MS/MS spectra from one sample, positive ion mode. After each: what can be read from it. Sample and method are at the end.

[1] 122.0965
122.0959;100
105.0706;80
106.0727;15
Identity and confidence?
Ion formula C8H12N+; adduct and structure open. Likely class: Benzene and substituted derivatives. Eluted at 48 s.
Peak assignments: 105.0706 C8H9+ loss of NH3; 122.0959 C8H12N+ precursor

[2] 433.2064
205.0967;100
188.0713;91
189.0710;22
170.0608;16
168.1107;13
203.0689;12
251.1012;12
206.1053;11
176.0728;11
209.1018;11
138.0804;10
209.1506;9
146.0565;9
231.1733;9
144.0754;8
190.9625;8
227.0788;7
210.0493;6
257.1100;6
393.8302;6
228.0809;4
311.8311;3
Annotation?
Likely formula C21H28N4O6 ([M+H]+, ion C21H29N4O6+). Eluted at 72 s.
Peak assignments: 144.0754 C5H10N3O2+; 146.0565 C4H8N3O3+; 170.0608 C11H8NO+; 188.0713 C11H10NO2+; 189.0710 C15H9+; 203.0689 C12H11O3+; 205.0967 C11H13N2O2+; 209.1506 C8H21N2O4+; 210.0493 C8H8N3O4+; 228.0809 C17H10N+; 231.1733 C16H23O+; 251.1012 C12H15N2O4+

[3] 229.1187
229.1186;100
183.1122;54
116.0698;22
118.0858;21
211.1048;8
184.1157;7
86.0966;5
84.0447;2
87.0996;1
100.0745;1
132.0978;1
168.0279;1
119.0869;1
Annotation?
Level 3: C10H16N2O4 | [M+H]+ | Pyroglutamylvaline or isomer | CC(C)C(NC(=O)C1CCC(=O)N1)C(=O)O. Compound class: Carboxylic acids and derivatives. Eluted at 93 s.
Peak assignments: 84.0447 C4H6NO+; 86.0966 C5H12N+; 100.0745 C5H10NO+; 116.0698 C5H10NO2+; 118.0858 C5H12NO2+; 183.1122 C9H15N2O2+ loss of CH2O2; 229.1186 C10H17N2O4+ precursor

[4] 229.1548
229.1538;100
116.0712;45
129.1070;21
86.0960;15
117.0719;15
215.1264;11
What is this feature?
Likely formula C11H20N2O3 ([M+H]+, ion C11H21N2O3+). Likely class: Carboxylic acids and derivatives. Eluted at 113 s.
Possible structures for C11H20N2O3 [M+H]+ (probability): H-Ile-Pro-OH, CCC(C)C(N)C(=O)N1CCCC1C(=O)O 0.29; other 0.71
Peak assignments: 86.0960 C5H12N+; 116.0712 C5H10NO2+; 229.1538 C11H21N2O3+ precursor

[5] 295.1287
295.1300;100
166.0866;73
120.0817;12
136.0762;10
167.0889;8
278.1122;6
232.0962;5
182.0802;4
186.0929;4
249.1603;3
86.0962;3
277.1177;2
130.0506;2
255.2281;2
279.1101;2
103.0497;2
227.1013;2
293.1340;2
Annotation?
C14H18N2O5, [M+H]+: Glutamylphenylalanine or an isomer (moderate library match). C(CC(=O)NC(Cc1ccccc1)C(=O)O)C(N)C(=O)O. Class: Carboxylic acids and derivatives. Eluted at 114 s.
Peak assignments: 120.0817 C8H10N+; 130.0506 C5H8NO3+; 166.0866 C9H12NO2+; 232.0962 C13H14NO3+ loss of CH5NO2; 277.1177 C14H17N2O4+ loss of H2O; 295.1300 C14H19N2O5+ precursor

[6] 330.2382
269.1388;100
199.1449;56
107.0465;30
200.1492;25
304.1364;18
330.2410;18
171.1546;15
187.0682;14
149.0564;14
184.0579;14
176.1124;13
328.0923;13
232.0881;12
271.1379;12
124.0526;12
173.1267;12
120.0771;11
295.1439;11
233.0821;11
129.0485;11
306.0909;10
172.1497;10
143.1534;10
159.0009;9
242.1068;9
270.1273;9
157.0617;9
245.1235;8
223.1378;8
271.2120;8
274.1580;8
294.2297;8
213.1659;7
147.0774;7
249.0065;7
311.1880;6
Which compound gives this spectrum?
Not annotated. Eluted at 152 s.

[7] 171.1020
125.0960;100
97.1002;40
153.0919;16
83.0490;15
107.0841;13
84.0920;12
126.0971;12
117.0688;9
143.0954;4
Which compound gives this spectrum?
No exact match. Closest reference: Azelaic acid, O=C(O)CCCCCCCC(=O)O ([M+H]+ 189.1121), shifted by -18.0106 (-H2O). That gives C9H15O3+. The formula is firmer than the structure. Eluted at 186 s.
Peak assignments: 83.0490 C5H7O+ loss of C4H8O2; 97.1002 C7H13+ loss of C2H2O3; 107.0841 C8H11+ loss of CH2O2 + H2O; 117.0688 C9H9+ loss of 3 H2O; 125.0960 C8H13O+ loss of CH2O2; 153.0919 C9H13O2+ loss of H2O

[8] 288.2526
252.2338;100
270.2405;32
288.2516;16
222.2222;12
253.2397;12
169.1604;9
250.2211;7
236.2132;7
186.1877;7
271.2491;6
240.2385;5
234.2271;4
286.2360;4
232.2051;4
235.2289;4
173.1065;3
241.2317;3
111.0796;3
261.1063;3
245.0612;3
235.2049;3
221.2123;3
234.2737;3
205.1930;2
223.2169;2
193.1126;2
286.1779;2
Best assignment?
Likely formula C16H33NO3 ([M+H]+, ion C16H34NO3+). Eluted at 258 s.
Peak assignments: 222.2222 C15H28N+ loss of CH6O3; 252.2338 C16H30NO+ loss of 2 H2O; 270.2405 C16H32NO2+ loss of H2O; 288.2516 C16H34NO3+ precursor

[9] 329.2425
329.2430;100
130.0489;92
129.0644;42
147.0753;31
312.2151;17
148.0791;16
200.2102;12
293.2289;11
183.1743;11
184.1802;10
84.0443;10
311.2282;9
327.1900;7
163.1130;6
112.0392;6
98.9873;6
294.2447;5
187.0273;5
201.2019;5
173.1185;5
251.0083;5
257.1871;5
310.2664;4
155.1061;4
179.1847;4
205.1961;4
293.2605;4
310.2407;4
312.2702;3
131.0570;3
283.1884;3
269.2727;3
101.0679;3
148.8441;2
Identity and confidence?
Likely formula C17H32N2O4 ([M+H]+, ion C17H33N2O4+). Likely class: Carboxylic acids and derivatives. Eluted at 297 s.
Possible structures for C17H32N2O4 [M+H]+ (probability): 5-amino-2-(dodecanoylamino)-5-oxopentanoic acid, CCCCCCCCCCCC(=O)NC(CCC(N)=O)C(=O)O 0.30; 5-amino-4-(dodecanoylamino)-5-oxopentanoic acid, CCCCCCCCCCCC(=O)NC(CCC(=O)O)C(N)=O 0.03; other 0.67
Peak assignments: 84.0443 C4H6NO+; 112.0392 C5H6NO2+; 129.0644 C5H9N2O2+; 130.0489 C5H8NO3+; 147.0753 C5H11N2O3+; 155.1061 C9H15O2+; 183.1743 C12H23O+; 205.1961 C15H25+; 257.1871 C13H25N2O3+ loss of C4H8O; 312.2151 C17H30NO4+ loss of NH3; 329.2430 C17H33N2O4+ precursor

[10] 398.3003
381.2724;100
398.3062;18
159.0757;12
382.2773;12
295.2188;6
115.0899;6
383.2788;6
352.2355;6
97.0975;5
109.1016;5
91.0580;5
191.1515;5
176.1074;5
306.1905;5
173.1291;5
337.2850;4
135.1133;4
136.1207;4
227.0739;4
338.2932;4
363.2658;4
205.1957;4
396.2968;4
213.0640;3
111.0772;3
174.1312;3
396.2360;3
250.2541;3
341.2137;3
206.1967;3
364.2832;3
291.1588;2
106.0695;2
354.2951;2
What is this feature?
Likely formula C21H39N3O4 ([M+H]+, ion C21H40N3O4+). Eluted at 332 s.
Peak assignments: 109.1016 C8H13+; 159.0757 C6H11N2O3+; 173.1291 C8H17N2O2+; 176.1074 C11H14NO+; 295.2188 C20H27N2+; 337.2850 C20H37N2O2+ loss of CH3NO2; 381.2724 C21H37N2O4+ loss of NH3

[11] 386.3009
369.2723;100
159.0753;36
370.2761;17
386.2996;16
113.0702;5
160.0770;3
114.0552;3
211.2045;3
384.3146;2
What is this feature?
Tentative: Citrulline-C14:0 (C20H39N3O4, [M+H]+), CCCCCCCCCCCCCC(=O)NC(CCCNC(N)=O)C(=O)O, or a close isomer. Branching and double-bond position are not determined by this spectrum. Eluted at 333 s.
Peak assignments: 113.0702 C5H9N2O+; 114.0552 C5H8NO2+; 159.0753 C6H11N2O3+; 211.2045 C14H27O+; 369.2723 C20H37N2O4+ loss of NH3; 386.2996 C20H40N3O4+ precursor

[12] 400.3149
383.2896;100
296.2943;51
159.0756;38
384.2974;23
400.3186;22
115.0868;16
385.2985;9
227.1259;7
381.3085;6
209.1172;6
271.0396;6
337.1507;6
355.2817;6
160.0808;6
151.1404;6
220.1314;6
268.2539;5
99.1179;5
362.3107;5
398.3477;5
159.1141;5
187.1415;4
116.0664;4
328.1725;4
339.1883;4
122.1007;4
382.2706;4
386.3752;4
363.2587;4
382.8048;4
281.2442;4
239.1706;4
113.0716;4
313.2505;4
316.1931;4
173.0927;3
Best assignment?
Tentative composition C21H42N3O4+. Likely class: Carboxylic acids and derivatives. Eluted at 346 s.
Peak assignments: 99.1179 C7H15+; 115.0868 C5H11N2O+; 159.0756 C6H11N2O3+; 209.1172 C12H17O3+; 220.1314 C13H18NO2+; 296.2943 C19H38NO+; 383.2896 C21H39N2O4+ loss of NH3; 400.3186 C21H42N3O4+ precursor

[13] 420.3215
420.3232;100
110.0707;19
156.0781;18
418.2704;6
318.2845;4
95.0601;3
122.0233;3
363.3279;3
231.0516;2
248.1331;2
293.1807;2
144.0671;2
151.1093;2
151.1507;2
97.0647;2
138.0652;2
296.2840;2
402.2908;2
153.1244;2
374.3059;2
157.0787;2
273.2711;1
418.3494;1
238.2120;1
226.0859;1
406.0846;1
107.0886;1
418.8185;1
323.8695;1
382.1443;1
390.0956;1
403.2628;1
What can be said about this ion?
Likely formula C24H41N3O3 ([M+H]+, ion C24H42N3O3+). Likely class: Carboxylic acids and derivatives. Eluted at 347 s.
Peak assignments: 95.0601 C5H7N2+; 97.0647 C6H9O+; 110.0707 C5H8N3+; 122.0233 C6H4NO2+; 138.0652 C6H8N3O+; 226.0859 C14H12NO2+; 420.3232 C24H42N3O3+ precursor

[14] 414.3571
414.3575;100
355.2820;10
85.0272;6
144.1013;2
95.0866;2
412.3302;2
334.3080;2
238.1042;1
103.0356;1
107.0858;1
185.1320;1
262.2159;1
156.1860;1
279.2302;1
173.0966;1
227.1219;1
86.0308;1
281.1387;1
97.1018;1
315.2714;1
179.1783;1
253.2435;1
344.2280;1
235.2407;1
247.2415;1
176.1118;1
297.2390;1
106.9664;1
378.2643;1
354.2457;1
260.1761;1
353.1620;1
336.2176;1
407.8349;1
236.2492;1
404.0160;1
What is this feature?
Level 3: CAR 17:0 | C24H47NO4 | [M+H]+. Eluted at 389 s.
Peak assignments: 85.0272 C4H5O2+; 95.0866 C7H11+; 97.1018 C7H13+; 107.0858 C8H11+; 144.1013 C7H14NO2+; 173.0966 C12H13O+; 179.1783 C13H23+; 185.1320 C14H17+; 235.2407 C17H31+; 334.3080 C22H40NO+ loss of C2H8O3; 355.2820 C21H39O4+ loss of C3H9N; 414.3575 C24H48NO4+ precursor

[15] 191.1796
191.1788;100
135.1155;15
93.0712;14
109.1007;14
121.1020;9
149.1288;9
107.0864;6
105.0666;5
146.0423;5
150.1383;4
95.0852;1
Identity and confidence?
Ion formula C14H23+; adduct and structure open. Possibly formed in the source. Eluted at 395 s.
Peak assignments: 95.0852 C7H11+ loss of C7H12; 107.0864 C8H11+ loss of C6H12; 109.1007 C8H13+ loss of C6H10; 121.1020 C9H13+ loss of C5H10; 135.1155 C10H15+ loss of C4H8; 191.1788 C14H23+ precursor

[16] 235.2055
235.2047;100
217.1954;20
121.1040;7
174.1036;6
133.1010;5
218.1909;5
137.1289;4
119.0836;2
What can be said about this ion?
Ion formula C16H27O+; adduct and structure open. Eluted at 406 s.
Peak assignments: 133.1010 C10H13+; 217.1954 C16H25+ loss of H2O; 235.2047 C16H27O+ precursor

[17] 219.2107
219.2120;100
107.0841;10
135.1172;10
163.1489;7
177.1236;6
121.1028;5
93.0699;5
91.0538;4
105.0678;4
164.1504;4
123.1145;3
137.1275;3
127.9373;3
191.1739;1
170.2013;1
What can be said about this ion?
Ion formula C16H27+; adduct and structure open. Eluted at 434 s.
Peak assignments: 91.0538 C7H7+; 93.0699 C7H9+; 107.0841 C8H11+; 135.1172 C10H15+ loss of C6H12; 163.1489 C12H19+ loss of C4H8; 219.2120 C16H27+ precursor

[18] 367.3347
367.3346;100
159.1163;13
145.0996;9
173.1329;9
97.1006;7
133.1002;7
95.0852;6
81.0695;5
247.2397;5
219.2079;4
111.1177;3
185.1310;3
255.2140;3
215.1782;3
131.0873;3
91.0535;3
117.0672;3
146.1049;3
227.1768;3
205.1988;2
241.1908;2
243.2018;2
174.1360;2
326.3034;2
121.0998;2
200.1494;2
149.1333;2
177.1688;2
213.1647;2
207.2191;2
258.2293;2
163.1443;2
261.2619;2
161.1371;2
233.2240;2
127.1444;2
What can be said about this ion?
Ion formula C27H43+; adduct and structure open. Likely class: Steroids and steroid derivatives. Eluted at 478 s.
Peak assignments: 81.0695 C6H9+; 91.0535 C7H7+; 95.0852 C7H11+; 97.1006 C7H13+; 111.1177 C8H15+; 121.0998 C9H13+; 133.1002 C10H13+; 145.0996 C11H13+; 149.1333 C11H17+; 159.1163 C12H15+; 173.1329 C13H17+; 185.1310 C14H17+; 213.1647 C16H21+; 215.1782 C16H23+; 247.2397 C18H31+; 367.3346 C27H43+ precursor

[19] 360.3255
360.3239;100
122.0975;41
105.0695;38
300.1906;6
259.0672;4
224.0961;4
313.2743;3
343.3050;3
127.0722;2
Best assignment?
Likely formula C24H41NO ([M+H]+, ion C24H42NO+). Eluted at 485 s.
Possible structures for C24H41NO [M+H]+ (probability): C16 0 N-Acyl 2-phenylethylamine, CCCCCCCCCCCCCCCC(=O)NCCc1ccccc1 0.19; other 0.81
Peak assignments: 105.0695 C8H9+; 122.0975 C8H12N+; 360.3239 C24H42NO+ precursor

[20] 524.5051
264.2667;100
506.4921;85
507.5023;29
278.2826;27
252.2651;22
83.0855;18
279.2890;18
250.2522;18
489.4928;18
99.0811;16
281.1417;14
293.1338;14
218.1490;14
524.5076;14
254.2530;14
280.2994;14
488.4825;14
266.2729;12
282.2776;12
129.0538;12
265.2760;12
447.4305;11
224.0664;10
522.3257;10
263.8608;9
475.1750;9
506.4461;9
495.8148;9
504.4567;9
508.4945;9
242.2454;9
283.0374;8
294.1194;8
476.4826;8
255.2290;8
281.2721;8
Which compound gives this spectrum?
Fragments are those of a ceramide. Mass fits Cer 18:1;O2/15:0, C33H65NO3, as [M+H]+. Eluted at 574 s.
Peak assignments: 83.0855 C6H11+; 99.0811 C6H11O+; 129.0538 C6H9O3+; 250.2522 C17H32N+; 264.2667 C18H34N+; 278.2826 C19H36N+; 280.2994 C19H38N+; 282.2776 C18H36NO+; 476.4826 C32H62NO+ loss of CH4O2; 488.4825 C33H62NO+ loss of 2 H2O; 506.4921 C33H64NO2+ loss of H2O; 524.5076 C33H66NO3+ precursor

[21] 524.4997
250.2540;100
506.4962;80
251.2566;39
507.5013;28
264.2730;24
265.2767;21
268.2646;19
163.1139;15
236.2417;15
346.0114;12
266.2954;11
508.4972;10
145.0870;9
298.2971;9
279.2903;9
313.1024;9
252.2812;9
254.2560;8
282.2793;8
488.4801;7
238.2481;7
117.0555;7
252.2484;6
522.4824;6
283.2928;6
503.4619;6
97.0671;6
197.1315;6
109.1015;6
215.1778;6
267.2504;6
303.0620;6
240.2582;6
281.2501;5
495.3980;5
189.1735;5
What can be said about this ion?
Likely formula C33H65NO3 ([M+H]+, ion C33H66NO3+). Likely class: Sphingolipids. Eluted at 578 s.
Peak assignments: 109.1015 C8H13+; 117.0555 C5H9O3+; 145.0870 C7H13O3+; 215.1778 C16H23+; 250.2540 C17H32N+; 268.2646 C17H34NO+; 282.2793 C18H36NO+; 488.4801 C33H62NO+ loss of 2 H2O; 506.4962 C33H64NO2+ loss of H2O

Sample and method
Organism or sample type: Homo sapiens
MS platform: maXis
Preparation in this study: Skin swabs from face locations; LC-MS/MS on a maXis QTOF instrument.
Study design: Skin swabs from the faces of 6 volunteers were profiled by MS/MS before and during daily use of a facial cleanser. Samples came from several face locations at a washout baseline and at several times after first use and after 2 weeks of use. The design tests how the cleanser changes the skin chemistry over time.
Time: day 14, 0 hours after use
Material: facial skin swab
Treatment: Colgate facial cleanser
Title: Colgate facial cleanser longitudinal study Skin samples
Tags: Facial cleanser, skin, temporal
